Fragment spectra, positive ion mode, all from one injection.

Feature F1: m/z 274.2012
strong (>30%): 215.128 [C11H19O4+ (loss of C3H9N)] 274.201 [C14H28NO4+ (precursor)]
medium (5-30%): 103.054 [C8H7+] 126.055 [C6H8NO2+] 131.049 [C9H7O+]
weak (<5%): 86.060 97.101 [C7H13+] 107.049 125.096 [C8H13O+] 153.091
ID: Composition C14H28NO4+; not identified further. Estimated probability 1.00. It comes off at 2.5 min.

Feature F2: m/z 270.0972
strong (>30%): 252.087 [C12H14NO5+ (loss of H2O)] 270.097 [C12H16NO6+ (precursor)]
medium (5-30%): 85.029 [C4H5O2+] 96.044 [C5H6NO+] 126.055 [C6H8NO2+] 173.012 216.066 [C12H10NO3+ (loss of 3 H2O)] 238.072 [C11H12NO5+ (loss of CH4O)] 252.050 252.123
ID: Composition C12H16NO6+; not identified further. Estimated probability 0.99. It comes off at 0.4 min.

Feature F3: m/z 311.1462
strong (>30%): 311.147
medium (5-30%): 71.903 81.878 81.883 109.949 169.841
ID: Unassigned. It comes off at 0.9 min.

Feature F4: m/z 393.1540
strong (>30%): 73.029 [C3H5O2+] 125.060 [C7H9O2+] 151.039 [C8H7O3+] 179.070 [C10H11O3+] 197.081 [C10H13O4+]
medium (5-30%): 149.060 [C9H9O2+] 151.075 [C9H11O2+] 393.150 [C20H25O8+ (precursor)]
weak (<5%): 110.036 137.060 [C8H9O2+]
ID: Composition C20H25O8+; not identified further. Estimated probability 1.00. It comes off at 2.4 min.

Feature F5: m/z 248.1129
strong (>30%): 98.060 [C5H8NO+] 230.103 [C10H16NO5+ (loss of H2O)] 248.113 [C10H18NO6+ (precursor)]
medium (5-30%): 86.060 [C4H8NO+] 87.044 [C4H7O2+] 97.028 [C5H5O2+] 116.071 [C5H10NO2+] 176.118 182.082 [C9H12NO3+ (loss of CH6O3)] 212.092 [C10H14NO4+ (loss of 2 H2O)]
ID: Composition C10H18NO6+; not identified further. Estimated probability 1.00. It comes off at 0.4 min.

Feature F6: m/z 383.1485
strong (>30%): 123.041 267.121 337.107 [C20H17O5+ (loss of C2H6O)] 351.123 [C21H19O5+ (loss of CH4O)] 365.194 383.151 [C22H23O6+ (precursor)]
medium (5-30%): 263.106 [C18H15O2+] 291.102 [C19H15O3+ (loss of C3H8O3)] 323.128 [C20H19O4+ (loss of C2H4O2)] 352.131 [C21H20O5+•]
ID: Composition C22H23O6+; not identified further. Estimated probability 1.00. It comes off at 2.9 min.

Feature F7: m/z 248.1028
strong (>30%): 95.060 [C5H7N2+] 176.118 [C10H14N3+ (loss of C2O3)]
medium (5-30%): 82.065 [C5H8N+] 87.044 [C4H7O2+] 94.065 [C6H8N+] 132.081 [C9H10N+] 174.103 [C10H12N3+ (loss of C2H2O3)] 220.108 [C11H14N3O2+ (loss of CO)] 230.045 230.096
ID: Composition C12H14N3O3+; not identified further. Estimated probability 0.98. It comes off at 0.5 min.

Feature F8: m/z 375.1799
strong (>30%): 137.060 [C8H9O2+] 163.075 [C10H11O2+] 167.070 [C9H11O3+]
medium (5-30%): 131.049 [C9H7O+] 133.065 [C9H9O+] 135.081 [C9H11O+] 151.075 [C9H11O2+] 175.075 [C11H11O2+] 177.091 [C11H13O2+] 193.086 [C11H13O3+]
ID: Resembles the [M+H-H2O]+ spectrum of Secoisolariciresinol (COc1cc(CC(CO)C(CO)Cc2ccc(O)c(OC)c2)ccc1O, m/z 345.1697); the precursor differs by +CH2O. Ion formula C21H27O6+. The scaffold is a hypothesis. It comes off at 2.9 min.

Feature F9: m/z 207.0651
strong (>30%): 123.044 [C7H7O2+ (loss of C4H4O2)] 161.060 [C10H9O2+ (loss of CH2O2)] 207.064 [C11H11O4+ (precursor)]
medium (5-30%): 133.065 [C9H9O+ (loss of C2H2O3)] 143.049 [C10H7O+ (loss of CH2O2 + H2O)] 147.044 [C9H7O2+ (loss of C2H4O2)] 165.055 [C9H9O3+ (loss of C2H2O)] 177.055 [C10H9O3+ (loss of CH2O)] 179.071 [C10H11O3+ (loss of CO)] 189.054 [C11H9O3+ (loss of H2O)]
ID: Composition C11H11O4+; not identified further. Estimated probability 1.00. It comes off at 0.5 min.

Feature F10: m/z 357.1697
strong (>30%): 137.060 [C8H9O2+] 163.075 [C10H11O2+]
medium (5-30%): 131.049 [C9H7O+] 151.075 [C9H11O2+] 167.070 [C9H11O3+] 175.076 [C11H11O2+] 187.075 [C12H11O2+] 193.086 [C11H13O3+] 325.144 [C20H21O4+ (loss of CH4O)] 357.169 [C21H25O5+ (precursor)]
ID: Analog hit: Secoisolariciresinol | COc1cc(CC(CO)C(CO)Cc2ccc(O)c(OC)c2)ccc1O | [M+H-2H2O]+ | delta +30.0106 | +CH2O. That gives C21H25O5+. Treat the relationship as a lead only. It comes off at 2.9 min.

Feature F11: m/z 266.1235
strong (>30%): 248.113 [C10H18NO6+ (loss of H2O)]
medium (5-30%): 86.060 [C4H8NO+] 87.044 [C4H7O2+] 97.028 [C5H5O2+] 98.060 [C5H8NO+] 104.107 [C5H14NO+] 116.071 [C5H10NO2+] 182.081 [C9H12NO3+ (loss of CH8O4)] 230.102 [C10H16NO5+ (loss of 2 H2O)] 266.124 [C10H20NO7+ (precursor)]
ID: Ion C10H20NO7+, likely [M+H]+ of C10H19NO7; structure open. Estimated probability 0.97. It comes off at 0.3 min.
Chance of each structure for C10H19NO7 [M+H]+: 1-[(3-carboxypropyl)amino]-1-deoxy-fructofuranose, O=C(O)CCCNCC1(O)OC(CO)C(O)C1O, p=0.30; O=C(O)CCCNCC1(O)OCC(O)C(O)C1O, p=0.09; O=C(O)CCCNC1C(O)OC(CO)C(O)C1O, p=0.06; O=C(O)CCCNCC(=O)C(O)C(O)C(O)CO, p=0.04; O=C(O)CCCNCC1OC(O)(CO)C(O)C1O, p=0.03; none of these, p=0.48

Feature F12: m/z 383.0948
strong (>30%): 383.095 [C15H20NaO10+ (precursor)]
medium (5-30%): 68.100 80.024 95.904 164.921 185.042 [C6H10NaO5+] 221.042 [C9H10NaO5+]
ID: Ion C15H20NaO10+, likely [M+Na]+ of C15H20O10; structure open. Estimated probability 0.95. It comes off at 0.6 min.

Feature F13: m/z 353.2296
strong (>30%): 353.230 [C18H34NaO5+ (precursor)]
medium (5-30%): 335.219 [C18H32NaO4+ (loss of H2O)]
weak (<5%): 109.065 [C7H9O+] 123.080 [C8H11O+] 149.096 [C10H13O+] 237.110 [C11H18NaO4+] 249.145 [C13H22NaO3+] 251.126 [C12H20NaO4+] 295.151 [C14H24NaO5+ (loss of C4H10)] 335.183
ID: Ion C18H34NaO5+, likely [M+Na]+ of C18H34O5; structure open. Estimated probability 0.97. It comes off at 3.0 min.

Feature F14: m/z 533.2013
strong (>30%): 167.070 [C9H11O3+] 217.087 [C13H13O3+]
medium (5-30%): 73.029 [C3H5O2+] 107.049 [C7H7O+] 181.050 [C9H9O4+] 181.086 [C10H13O3+] 231.102 [C14H15O3+] 247.097 [C14H15O4+] 383.148 [C22H23O6+] 385.164 [C22H25O6+]
ID: Composition C27H33O11+; not identified further. Estimated probability 0.99. It comes off at 2.3 min.

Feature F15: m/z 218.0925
strong (>30%): 218.093 [C11H12N3O2+ (precursor)]
medium (5-30%): 81.045 [C4H5N2+] 86.060 [C4H8NO+] 87.044 [C4H7O2+] 105.045 [C6H5N2+] 159.102 174.103 [C10H12N3+ (loss of CO2)]
ID: Ion C11H12N3O2+, likely [M+H]+ of C11H11N3O2; structure open. Estimated probability 0.73. It comes off at 0.7 min.

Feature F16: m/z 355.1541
strong (>30%): 137.060 [C8H9O2+] 151.075 [C9H11O2+] 161.060 [C10H9O2+] 163.075 [C10H11O2+] 165.054 [C9H9O3+] 181.086 [C10H13O3+] 193.086 [C11H13O3+] 277.085 [C18H13O3+ (loss of C3H10O2)] 337.106
medium (5-30%): 131.049 [C9H7O+]
ID: Composition C21H23O5+; not identified further. Estimated probability 0.98. It comes off at 2.9 min.

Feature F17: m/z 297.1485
strong (>30%): 107.049 [C7H7O+] 133.065 [C9H9O+]
medium (5-30%): 105.070 [C8H9+] 191.107 237.091 279.138 [C19H19O2+ (loss of H2O)]
weak (<5%): 177.091 211.075 223.076 261.127 [C19H17O+ (loss of 2 H2O)]
ID: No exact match. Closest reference: Enterolactone, O=C1OCC(Cc2cccc(O)c2)C1Cc1cccc(O)c1 ([M+H-H2O]+ 281.1172), shifted by +16.0313 (+CH4). Ion formula C19H21O3+. Treat the relationship as a lead only. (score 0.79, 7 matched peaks). It comes off at 3.0 min.

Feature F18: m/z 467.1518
strong (>30%): 467.152 [C20H28NaO11+ (precursor)]
medium (5-30%): 185.041 [C6H10NaO5+] 294.062 304.091 [C14H17NaO6+•] 305.099 [C14H18NaO6+] 361.951
ID: Composition C20H28NaO11+; not identified further. Estimated probability 0.93. It comes off at 1.1 min.

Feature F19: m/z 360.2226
strong (>30%): 87.044 [C4H7O2+]
medium (5-30%): 89.060 [C4H9O2+] 113.060 [C6H9O2+] 131.070 [C6H11O3+] 175.096 [C8H15O4+] 219.123
weak (<5%): 130.135 150.150 185.081 315.112
ID: Composition C14H34NO9+; not identified further. This ion alone may not settle the call. Estimated probability 0.95. It comes off at 2.0 min.

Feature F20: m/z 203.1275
strong (>30%): 55.055 [C4H7+] 83.086 [C6H11+] 203.128 [C10H19O4+ (precursor)]
medium (5-30%): 57.034 [C3H5O+] 67.055 [C5H7+] 69.070 [C5H9+] 93.070 [C7H9+] 111.081 [C7H11O+ (loss of C3H8O3)] 129.091 [C7H13O2+ (loss of C3H6O2)] 185.096
ID: Composition C10H19O4+; not identified further. Estimated probability 1.00. It comes off at 2.0 min.
Chance of each structure: O=C(CCCCCCO)OCC(O)CO as [M+H-H2O]+ (in silico), p=0.11; 2,3-dihydroxypropyl hept-4-enoate, CCC=CCCC(=O)OCC(O)CO as [M+H]+, p=0.04; none of these, p=0.85

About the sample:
Organism or sample type: Homo sapiens
Acquired on: Q Exactive
Preparation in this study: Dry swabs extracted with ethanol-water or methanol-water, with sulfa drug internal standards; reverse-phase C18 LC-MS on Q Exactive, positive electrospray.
This injection: material: nasal cavity swab; clinical group: Staphylococcus aureus device infection; extract: ethanol-water (1:1); method: C18 reverse phase, positive ESI, Q Exactive; time: day 31; treatment: bacteriophage therapy with antibiotics
Project: Bacteriophage
